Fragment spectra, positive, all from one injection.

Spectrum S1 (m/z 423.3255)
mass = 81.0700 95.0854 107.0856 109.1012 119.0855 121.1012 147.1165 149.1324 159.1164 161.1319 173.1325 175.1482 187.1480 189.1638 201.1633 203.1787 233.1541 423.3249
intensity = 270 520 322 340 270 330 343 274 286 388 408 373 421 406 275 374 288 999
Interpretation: Composition C29H43O2+; not identified further. (p = 1.00). Eluted at 6.0 min.
Fragment ions: 81.0700 = C6H9+; 95.0854 = C7H11+; 107.0856 = C8H11+; 109.1012 = C8H13+; 119.0855 = C9H11+; 121.1012 = C9H13+; 147.1165 = C11H15+; 149.1324 = C11H17+; 159.1164 = C12H15+; 161.1319 = C12H17+; 173.1325 = C13H17+; 175.1482 = C13H19+; 187.1480 = C14H19+; 189.1638 = C14H21+; 201.1633 = C15H21+; 203.1787 = C15H23+; 233.1541 = C15H21O2+; 423.3249 = C29H43O2+ (precursor)

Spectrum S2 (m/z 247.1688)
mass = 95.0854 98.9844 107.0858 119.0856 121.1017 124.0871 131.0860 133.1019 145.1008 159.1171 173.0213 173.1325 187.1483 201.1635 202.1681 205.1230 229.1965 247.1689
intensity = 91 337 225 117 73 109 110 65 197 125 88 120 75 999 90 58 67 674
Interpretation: Composition C16H23O2+; not identified further. (p = 1.00). Eluted at 6.0 min.
Fragment ions: 95.0854 = C7H11+; 107.0858 = C8H11+; 119.0856 = C9H11+; 121.1017 = C9H13+; 131.0860 = C10H11+; 133.1019 = C10H13+; 145.1008 = C11H13+; 159.1171 = C12H15+ (loss of C4H8O2); 173.1325 = C13H17+ (loss of C3H6O2); 187.1483 = C14H19+ (loss of C2H4O2); 201.1635 = C15H21+ (loss of CH2O2); 205.1230 = C13H17O2+ (loss of C3H6); 247.1689 = C16H23O2+ (precursor)
Candidates for C16H22O2 [M+H]+, with the chance of each: C=C1CCCC2(C)CC3OC(=O)C4(CC4)C3CC12 18%; CC1=C2C3OC(=O)C(C)(C)C3CCC2(C)C=CC1 3%; not listed 79%

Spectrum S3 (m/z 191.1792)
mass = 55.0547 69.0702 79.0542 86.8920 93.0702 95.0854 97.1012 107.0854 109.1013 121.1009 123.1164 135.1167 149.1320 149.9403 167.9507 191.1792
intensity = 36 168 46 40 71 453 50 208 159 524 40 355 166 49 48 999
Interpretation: Composition C14H23+; not identified further. (p = 1.00). Eluted at 6.2 min.
Fragment ions: 55.0547 = C4H7+; 69.0702 = C5H9+; 79.0542 = C6H7+; 93.0702 = C7H9+ (loss of C7H14); 95.0854 = C7H11+ (loss of C7H12); 97.1012 = C7H13+ (loss of C7H10); 107.0854 = C8H11+ (loss of C6H12); 109.1013 = C8H13+ (loss of C6H10); 121.1009 = C9H13+ (loss of C5H10); 123.1164 = C9H15+ (loss of C5H8); 135.1167 = C10H15+ (loss of C4H8); 149.1320 = C11H17+ (loss of C3H6); 191.1792 = C14H23+ (precursor)

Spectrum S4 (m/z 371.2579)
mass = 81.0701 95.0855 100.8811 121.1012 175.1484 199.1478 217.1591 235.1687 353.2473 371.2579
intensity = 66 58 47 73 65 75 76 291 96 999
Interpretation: Composition C24H35O3+; not identified further. (p = 1.00). Eluted at 6.2 min.
Fragment ions: 81.0701 = C6H9+; 95.0855 = C7H11+; 121.1012 = C9H13+; 175.1484 = C13H19+; 199.1478 = C15H19+; 217.1591 = C15H21O+; 235.1687 = C15H23O2+; 353.2473 = C24H33O2+ (loss of H2O); 371.2579 = C24H35O3+ (precursor)

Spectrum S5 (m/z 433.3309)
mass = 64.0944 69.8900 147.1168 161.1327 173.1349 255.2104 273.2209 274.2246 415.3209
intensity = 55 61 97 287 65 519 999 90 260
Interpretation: Composition C27H45O4+; not identified further. (p = 1.00). Eluted at 6.3 min.
Fragment ions: 147.1168 = C11H15+; 161.1327 = C12H17+; 255.2104 = C19H27+; 273.2209 = C19H29O+; 415.3209 = C27H43O3+ (loss of H2O)

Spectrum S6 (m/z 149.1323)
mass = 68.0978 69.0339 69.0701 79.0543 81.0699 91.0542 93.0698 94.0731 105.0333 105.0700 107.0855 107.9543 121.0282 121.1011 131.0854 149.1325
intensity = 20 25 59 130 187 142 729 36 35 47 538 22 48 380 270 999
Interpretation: Composition C11H17+; not identified further. (p = 1.00). Eluted at 6.4 min.
Fragment ions: 69.0701 = C5H9+ (loss of C6H8); 79.0543 = C6H7+ (loss of C5H10); 81.0699 = C6H9+ (loss of C5H8); 91.0542 = C7H7+ (loss of C4H10); 93.0698 = C7H9+ (loss of C4H8); 105.0700 = C8H9+ (loss of C3H8); 107.0855 = C8H11+ (loss of C3H6); 121.1011 = C9H13+ (loss of C2H4); 149.1325 = C11H17+ (precursor)

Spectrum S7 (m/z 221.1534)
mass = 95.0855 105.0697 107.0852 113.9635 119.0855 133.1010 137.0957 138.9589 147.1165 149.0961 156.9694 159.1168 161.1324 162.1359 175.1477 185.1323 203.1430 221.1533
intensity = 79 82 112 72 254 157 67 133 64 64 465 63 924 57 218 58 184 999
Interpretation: Composition C14H21O2+; not identified further. (p = 1.00). Eluted at 6.4 min.
Fragment ions: 95.0855 = C7H11+; 105.0697 = C8H9+; 107.0852 = C8H11+; 119.0855 = C9H11+; 133.1010 = C10H13+ (loss of C4H8O2); 137.0957 = C9H13O+ (loss of C5H8O); 147.1165 = C11H15+ (loss of C3H6O2); 149.0961 = C10H13O+ (loss of C4H8O); 159.1168 = C12H15+ (loss of C2H6O2); 161.1324 = C12H17+ (loss of C2H4O2); 175.1477 = C13H19+ (loss of CH2O2); 185.1323 = C14H17+ (loss of 2 H2O); 203.1430 = C14H19O+ (loss of H2O); 221.1533 = C14H21O2+ (precursor)

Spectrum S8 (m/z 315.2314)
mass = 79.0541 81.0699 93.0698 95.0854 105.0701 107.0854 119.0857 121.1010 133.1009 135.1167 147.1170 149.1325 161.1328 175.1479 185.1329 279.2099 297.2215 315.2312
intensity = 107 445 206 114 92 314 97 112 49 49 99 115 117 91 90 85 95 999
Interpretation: Composition C21H31O2+; not identified further. (p = 1.00). Eluted at 6.5 min.
Fragment ions: 79.0541 = C6H7+; 81.0699 = C6H9+; 93.0698 = C7H9+; 95.0854 = C7H11+; 105.0701 = C8H9+; 107.0854 = C8H11+; 119.0857 = C9H11+; 121.1010 = C9H13+; 133.1009 = C10H13+; 135.1167 = C10H15+; 147.1170 = C11H15+; 149.1325 = C11H17+; 161.1328 = C12H17+; 175.1479 = C13H19+; 185.1329 = C14H17+; 279.2099 = C21H27+ (loss of 2 H2O); 297.2215 = C21H29O+ (loss of H2O); 315.2312 = C21H31O2+ (precursor)

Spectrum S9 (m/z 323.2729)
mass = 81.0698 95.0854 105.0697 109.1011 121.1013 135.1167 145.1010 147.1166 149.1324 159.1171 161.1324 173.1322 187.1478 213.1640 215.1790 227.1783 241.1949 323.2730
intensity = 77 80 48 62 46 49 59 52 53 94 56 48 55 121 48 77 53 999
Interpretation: Composition C24H35+; not identified further. (p = 0.94). Eluted at 6.6 min.
Fragment ions: 81.0698 = C6H9+; 95.0854 = C7H11+; 105.0697 = C8H9+; 109.1011 = C8H13+; 121.1013 = C9H13+; 135.1167 = C10H15+; 145.1010 = C11H13+; 147.1166 = C11H15+; 149.1324 = C11H17+; 159.1171 = C12H15+; 161.1324 = C12H17+; 173.1322 = C13H17+; 187.1478 = C14H19+; 213.1640 = C16H21+; 215.1790 = C16H23+; 227.1783 = C17H23+ (loss of C7H12); 241.1949 = C18H25+ (loss of C6H10); 323.2730 = C24H35+ (precursor)

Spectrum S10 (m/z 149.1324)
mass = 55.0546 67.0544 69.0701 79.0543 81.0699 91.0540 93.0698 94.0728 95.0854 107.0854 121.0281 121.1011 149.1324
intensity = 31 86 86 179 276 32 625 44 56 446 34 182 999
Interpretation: Composition C11H17+; not identified further. (p = 1.00). Eluted at 6.6 min.
Fragment ions: 55.0546 = C4H7+ (loss of C7H10); 67.0544 = C5H7+ (loss of C6H10); 69.0701 = C5H9+ (loss of C6H8); 79.0543 = C6H7+ (loss of C5H10); 81.0699 = C6H9+ (loss of C5H8); 91.0540 = C7H7+ (loss of C4H10); 93.0698 = C7H9+ (loss of C4H8); 95.0854 = C7H11+ (loss of C4H6); 107.0854 = C8H11+ (loss of C3H6); 121.1011 = C9H13+ (loss of C2H4); 149.1324 = C11H17+ (precursor)

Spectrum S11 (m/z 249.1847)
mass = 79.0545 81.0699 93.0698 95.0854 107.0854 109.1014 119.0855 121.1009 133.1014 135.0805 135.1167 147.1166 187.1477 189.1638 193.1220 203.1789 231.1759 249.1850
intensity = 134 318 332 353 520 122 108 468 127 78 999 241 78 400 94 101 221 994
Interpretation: Composition C16H25O2+; not identified further. (p = 1.00). Eluted at 6.7 min.
Fragment ions: 79.0545 = C6H7+; 81.0699 = C6H9+; 93.0698 = C7H9+; 95.0854 = C7H11+; 107.0854 = C8H11+; 109.1014 = C8H13+; 119.0855 = C9H11+; 121.1009 = C9H13+; 133.1014 = C10H13+; 135.0805 = C9H11O+; 135.1167 = C10H15+; 147.1166 = C11H15+; 187.1477 = C14H19+ (loss of C2H6O2); 189.1638 = C14H21+ (loss of C2H4O2); 193.1220 = C12H17O2+ (loss of C4H8); 203.1789 = C15H23+ (loss of CH2O2); 249.1850 = C16H25O2+ (precursor)

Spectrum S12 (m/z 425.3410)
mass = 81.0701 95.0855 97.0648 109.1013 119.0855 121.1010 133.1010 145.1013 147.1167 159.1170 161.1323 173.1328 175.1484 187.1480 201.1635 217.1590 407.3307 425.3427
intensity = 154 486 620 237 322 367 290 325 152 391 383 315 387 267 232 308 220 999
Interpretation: Composition C29H45O2+; not identified further. (p = 1.00). Eluted at 6.7 min.
Fragment ions: 81.0701 = C6H9+; 95.0855 = C7H11+; 97.0648 = C6H9O+; 109.1013 = C8H13+; 119.0855 = C9H11+; 121.1010 = C9H13+; 133.1010 = C10H13+; 145.1013 = C11H13+; 147.1167 = C11H15+; 159.1170 = C12H15+; 161.1323 = C12H17+; 173.1328 = C13H17+; 175.1484 = C13H19+; 187.1480 = C14H19+; 201.1635 = C15H21+; 217.1590 = C15H21O+; 407.3307 = C29H43O+ (loss of H2O); 425.3427 = C29H45O2+ (precursor)

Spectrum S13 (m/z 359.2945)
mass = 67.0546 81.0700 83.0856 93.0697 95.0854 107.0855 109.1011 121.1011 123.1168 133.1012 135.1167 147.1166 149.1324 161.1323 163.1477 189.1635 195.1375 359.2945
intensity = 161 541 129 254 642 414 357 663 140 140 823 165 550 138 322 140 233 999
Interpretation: [M+H-H2O]+, C24H40O3, CC(CCC(=O)O)C1CCC2C3CCC4CC(O)CCC4(C)C3CCC12C, Lithocholic acid [level 2]. Eluted at 6.8 min.
Fragment ions: 67.0546 = C5H7+; 81.0700 = C6H9+; 83.0856 = C6H11+; 93.0697 = C7H9+; 95.0854 = C7H11+; 107.0855 = C8H11+; 109.1011 = C8H13+; 121.1011 = C9H13+; 123.1168 = C9H15+; 133.1012 = C10H13+; 135.1167 = C10H15+; 147.1166 = C11H15+; 149.1324 = C11H17+; 161.1323 = C12H17+; 163.1477 = C12H19+; 189.1635 = C14H21+; 195.1375 = C12H19O2+; 359.2945 = C24H39O2+ (precursor)

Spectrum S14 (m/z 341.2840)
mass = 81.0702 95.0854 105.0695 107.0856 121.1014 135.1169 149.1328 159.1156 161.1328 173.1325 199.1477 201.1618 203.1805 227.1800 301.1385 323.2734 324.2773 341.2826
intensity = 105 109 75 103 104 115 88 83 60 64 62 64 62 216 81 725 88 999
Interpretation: Composition C24H37O+; not identified further. (p = 1.00). Eluted at 6.8 min.
Fragment ions: 81.0702 = C6H9+; 95.0854 = C7H11+; 105.0695 = C8H9+; 107.0856 = C8H11+; 121.1014 = C9H13+; 135.1169 = C10H15+; 149.1328 = C11H17+; 161.1328 = C12H17+; 173.1325 = C13H17+; 199.1477 = C15H19+; 227.1800 = C17H23+; 323.2734 = C24H35+ (loss of H2O); 341.2826 = C24H37O+ (precursor)

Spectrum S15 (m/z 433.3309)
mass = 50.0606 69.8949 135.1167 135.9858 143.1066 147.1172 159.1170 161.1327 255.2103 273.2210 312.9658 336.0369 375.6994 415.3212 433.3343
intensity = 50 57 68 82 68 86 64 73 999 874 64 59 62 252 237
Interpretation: Composition C27H45O4+; not identified further. (p = 1.00). Eluted at 6.9 min.
Fragment ions: 135.1167 = C10H15+; 143.1066 = C8H15O2+; 147.1172 = C11H15+; 159.1170 = C12H15+; 161.1327 = C12H17+; 255.2103 = C19H27+; 273.2210 = C19H29O+; 415.3212 = C27H43O3+ (loss of H2O); 433.3343 = C27H45O4+ (precursor)

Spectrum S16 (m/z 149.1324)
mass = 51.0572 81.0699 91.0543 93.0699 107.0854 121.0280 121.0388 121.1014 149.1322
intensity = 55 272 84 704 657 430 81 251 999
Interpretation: Composition C11H17+; not identified further. (p = 1.00). Eluted at 7.0 min.
Fragment ions: 81.0699 = C6H9+ (loss of C5H8); 91.0543 = C7H7+ (loss of C4H10); 93.0699 = C7H9+ (loss of C4H8); 107.0854 = C8H11+ (loss of C3H6); 121.1014 = C9H13+ (loss of C2H4); 149.1322 = C11H17+ (precursor)

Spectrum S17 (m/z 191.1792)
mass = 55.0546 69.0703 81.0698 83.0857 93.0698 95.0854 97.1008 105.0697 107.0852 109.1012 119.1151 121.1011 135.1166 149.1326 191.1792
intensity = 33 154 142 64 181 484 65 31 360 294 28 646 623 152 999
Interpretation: Composition C14H23+; not identified further. (p = 1.00). Eluted at 7.0 min.
Fragment ions: 55.0546 = C4H7+; 69.0703 = C5H9+; 81.0698 = C6H9+; 83.0857 = C6H11+; 93.0698 = C7H9+ (loss of C7H14); 95.0854 = C7H11+ (loss of C7H12); 97.1008 = C7H13+ (loss of C7H10); 105.0697 = C8H9+ (loss of C6H14); 107.0852 = C8H11+ (loss of C6H12); 109.1012 = C8H13+ (loss of C6H10); 121.1011 = C9H13+ (loss of C5H10); 135.1166 = C10H15+ (loss of C4H8); 149.1326 = C11H17+ (loss of C3H6); 191.1792 = C14H23+ (precursor)

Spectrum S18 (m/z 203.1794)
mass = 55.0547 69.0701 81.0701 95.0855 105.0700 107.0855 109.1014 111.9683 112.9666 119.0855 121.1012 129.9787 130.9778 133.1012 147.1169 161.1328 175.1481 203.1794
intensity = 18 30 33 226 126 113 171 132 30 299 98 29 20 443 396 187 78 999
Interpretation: Composition C15H23+; not identified further. (p = 1.00). Eluted at 7.5 min.
Fragment ions: 55.0547 = C4H7+; 69.0701 = C5H9+; 81.0701 = C6H9+; 95.0855 = C7H11+; 105.0700 = C8H9+ (loss of C7H14); 107.0855 = C8H11+ (loss of C7H12); 109.1014 = C8H13+ (loss of C7H10); 119.0855 = C9H11+ (loss of C6H12); 121.1012 = C9H13+ (loss of C6H10); 133.1012 = C10H13+ (loss of C5H10); 147.1169 = C11H15+ (loss of C4H8); 161.1328 = C12H17+ (loss of C3H6); 175.1481 = C13H19+ (loss of C2H4); 203.1794 = C15H23+ (precursor)

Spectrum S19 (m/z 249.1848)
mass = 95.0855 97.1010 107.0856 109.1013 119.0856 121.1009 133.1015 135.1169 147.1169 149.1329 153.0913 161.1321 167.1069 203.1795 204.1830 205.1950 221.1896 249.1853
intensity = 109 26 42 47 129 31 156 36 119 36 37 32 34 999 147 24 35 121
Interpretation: C16H25O2+; most likely C16H24O2 as [M+H]+. No structure assigned. (p = 0.90). Eluted at 7.5 min.
Fragment ions: 95.0855 = C7H11+; 107.0856 = C8H11+; 109.1013 = C8H13+; 119.0856 = C9H11+; 133.1015 = C10H13+; 147.1169 = C11H15+; 203.1795 = C15H23+ (loss of CH2O2); 249.1853 = C16H25O2+ (precursor)

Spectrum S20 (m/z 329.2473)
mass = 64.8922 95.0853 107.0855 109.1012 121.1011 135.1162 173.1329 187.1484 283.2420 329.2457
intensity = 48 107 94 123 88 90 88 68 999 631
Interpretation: Composition C22H33O2+; not identified further. (p = 1.00). Eluted at 7.5 min.
Fragment ions: 95.0853 = C7H11+; 107.0855 = C8H11+; 109.1012 = C8H13+; 121.1011 = C9H13+; 135.1162 = C10H15+; 173.1329 = C13H17+; 187.1484 = C14H19+; 283.2420 = C21H31+ (loss of CH2O2); 329.2457 = C22H33O2+ (precursor)

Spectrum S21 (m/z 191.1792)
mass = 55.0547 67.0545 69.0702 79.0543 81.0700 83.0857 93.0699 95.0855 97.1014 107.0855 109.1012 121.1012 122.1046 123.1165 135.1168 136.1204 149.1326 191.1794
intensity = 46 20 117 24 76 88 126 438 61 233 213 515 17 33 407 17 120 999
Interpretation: Composition C14H23+; not identified further. (p = 1.00). Eluted at 7.5 min.
Fragment ions: 55.0547 = C4H7+; 69.0702 = C5H9+; 79.0543 = C6H7+; 81.0700 = C6H9+; 83.0857 = C6H11+; 93.0699 = C7H9+ (loss of C7H14); 95.0855 = C7H11+ (loss of C7H12); 97.1014 = C7H13+ (loss of C7H10); 107.0855 = C8H11+ (loss of C6H12); 109.1012 = C8H13+ (loss of C6H10); 121.1012 = C9H13+ (loss of C5H10); 123.1165 = C9H15+ (loss of C5H8); 135.1168 = C10H15+ (loss of C4H8); 149.1326 = C11H17+ (loss of C3H6); 191.1794 = C14H23+ (precursor)

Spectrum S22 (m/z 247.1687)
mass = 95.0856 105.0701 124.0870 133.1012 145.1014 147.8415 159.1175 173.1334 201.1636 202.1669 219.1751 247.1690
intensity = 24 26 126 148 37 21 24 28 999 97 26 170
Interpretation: C16H23O2+; most likely C16H22O2 as [M+H]+. No structure assigned. (p = 0.91). Eluted at 7.6 min.
Fragment ions: 133.1012 = C10H13+; 201.1636 = C15H21+ (loss of CH2O2); 247.1690 = C16H23O2+ (precursor)
Candidates for C16H22O2 [M+H]+, with the chance of each: 2-[4-[(1R,2R)-2-methylcyclohexyl]phenyl]propanoic acid, CC(C(=O)O)c1ccc(C2CCCCC2C)cc1 12%; not listed 88%

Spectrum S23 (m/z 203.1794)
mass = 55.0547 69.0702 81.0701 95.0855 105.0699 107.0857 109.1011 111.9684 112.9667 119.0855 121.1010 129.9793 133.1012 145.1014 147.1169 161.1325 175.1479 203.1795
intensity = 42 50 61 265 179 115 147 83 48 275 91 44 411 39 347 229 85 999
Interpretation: Composition C15H23+; not identified further. (p = 1.00). Eluted at 7.7 min.
Fragment ions: 55.0547 = C4H7+; 69.0702 = C5H9+; 81.0701 = C6H9+; 95.0855 = C7H11+; 105.0699 = C8H9+ (loss of C7H14); 107.0857 = C8H11+ (loss of C7H12); 109.1011 = C8H13+ (loss of C7H10); 119.0855 = C9H11+ (loss of C6H12); 121.1010 = C9H13+ (loss of C6H10); 133.1012 = C10H13+ (loss of C5H10); 145.1014 = C11H13+ (loss of C4H10); 147.1169 = C11H15+ (loss of C4H8); 161.1325 = C12H17+ (loss of C3H6); 175.1479 = C13H19+ (loss of C2H4); 203.1795 = C15H23+ (precursor)

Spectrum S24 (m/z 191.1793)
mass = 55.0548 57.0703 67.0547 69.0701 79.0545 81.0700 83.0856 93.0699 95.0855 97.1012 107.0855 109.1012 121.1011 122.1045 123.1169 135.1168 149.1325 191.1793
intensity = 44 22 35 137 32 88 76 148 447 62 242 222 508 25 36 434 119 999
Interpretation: Composition C14H23+; not identified further. (p = 1.00). Eluted at 7.7 min.
Fragment ions: 55.0548 = C4H7+; 57.0703 = C4H9+; 67.0547 = C5H7+; 69.0701 = C5H9+; 79.0545 = C6H7+; 81.0700 = C6H9+; 83.0856 = C6H11+; 93.0699 = C7H9+ (loss of C7H14); 95.0855 = C7H11+ (loss of C7H12); 97.1012 = C7H13+ (loss of C7H10); 107.0855 = C8H11+ (loss of C6H12); 109.1012 = C8H13+ (loss of C6H10); 121.1011 = C9H13+ (loss of C5H10); 123.1169 = C9H15+ (loss of C5H8); 135.1168 = C10H15+ (loss of C4H8); 149.1325 = C11H17+ (loss of C3H6); 191.1793 = C14H23+ (precursor)

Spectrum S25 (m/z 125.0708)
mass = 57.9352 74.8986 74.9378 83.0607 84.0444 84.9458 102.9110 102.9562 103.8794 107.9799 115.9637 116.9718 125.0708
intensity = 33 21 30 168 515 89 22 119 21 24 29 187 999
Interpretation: Composition C6H9N2O+; not identified further. (p = 0.99). Eluted at 9.3 min.
Fragment ions: 83.0607 = C4H7N2+ (loss of C2H2O); 84.0444 = C4H6NO+ (loss of C2H3N); 125.0708 = C6H9N2O+ (precursor)

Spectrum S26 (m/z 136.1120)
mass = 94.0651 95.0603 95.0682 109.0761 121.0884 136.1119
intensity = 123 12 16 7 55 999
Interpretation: Composition C9H14N+; not identified further. (p = 1.00). Eluted at 11.8 min.
Fragment ions: 94.0651 = C6H8N+ (loss of C3H6); 121.0884 = C8H11N+•; 136.1119 = C9H14N+ (precursor)

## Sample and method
Organism: Rattus
Instrument: Q Exactive
Preparation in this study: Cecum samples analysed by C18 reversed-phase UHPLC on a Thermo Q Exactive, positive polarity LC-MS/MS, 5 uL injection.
Material: cecum
Method: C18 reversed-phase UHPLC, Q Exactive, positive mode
Dataset: SEED - Rat Cecum
MassIVE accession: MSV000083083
